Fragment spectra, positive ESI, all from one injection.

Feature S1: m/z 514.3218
# abundant, >30%
117.055 [C5H9O3+]	169.122 [C10H17O2+]
# less abundant, 5-30%
89.060 [C4H9O2+]	99.044 [C5H7O2+]	104.107	125.096 [C8H13O+]	127.075 [C7H11O2+]	133.086 [C6H13O3+]	141.091 [C8H13O2+]	161.081 [C7H13O4+]	184.074 [C9H12O4+•]	355.195
# low abundance, <5%
81.070 [C6H9+]	83.049	86.097	87.044 [C4H7O2+]	93.070	95.049	95.086	97.101	105.070	107.085 [C8H11+]	109.065 [C7H9O+]	109.101	113.059	119.086	123.080	131.086	135.080	149.096	161.096	173.097	177.113	401.198	479.235
Annotation?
Ion C23H48NO11+, likely [M+NH4]+ of C23H44O11; structure open. Estimated probability 0.96. It comes off at 7.2 min.

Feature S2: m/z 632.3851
# abundant, >30%
117.055 [C5H9O3+]	129.091 [C7H13O2+]
# less abundant, 5-30%
89.060 [C4H9O2+]	97.065 [C6H9O+]	133.086 [C6H13O3+]	141.091 [C8H13O2+]	161.081 [C7H13O4+]	632.388 [C28H58NO14+ precursor]
What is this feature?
Ion C28H58NO14+, likely [M+NH4]+ of C28H54O14; structure open. Class: Carboxylic acids and derivatives. Estimated probability 0.98. It comes off at 7.2 min.

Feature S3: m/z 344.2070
# abundant, >30%
225.112 [C12H17O4+]
# less abundant, 5-30%
119.086 [C9H11+]	165.091 [C10H13O2+]	169.050 [C8H9O4+]	179.107 [C11H15O2+]	207.102	214.159 [C15H20N+]	229.183	231.138 [C15H19O2+]	231.180	249.149 [C15H21O3+ (C2H9NO3 lost)]	277.144 [C16H21O4+ (CH9NO2 lost)]	291.159 [C17H23O4+ (2 H2O + NH3 lost)]	295.118	295.154 [C16H23O5+ (CH7NO lost)]	309.133	309.170 [C17H25O5+ (H2O + NH3 lost)]	314.230
# low abundance, <5%
91.054	93.070	95.086	105.070 [C8H9+]	107.086	131.086	133.101	145.101	161.096	189.091	217.122	235.134	249.112 [C14H17O4+ (C3H13NO2 lost)]	259.133 [C16H19O3+ (CH11NO3 lost)]	263.164 [C16H23O3+ (CH7NO3 lost)]	267.122	281.139 [C15H21O5+ (C2H9NO lost)]	327.180 [C17H27O6+ (NH3 lost)]
Annotation?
Ion C17H30NO6+, likely [M+NH4]+ of C17H26O6; structure open. Estimated probability 0.97. It comes off at 7.3 min.

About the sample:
Source given for the study: Ocean Environmental Samples
Acquired on: Q Exactive
Method: Q Exactive
Project: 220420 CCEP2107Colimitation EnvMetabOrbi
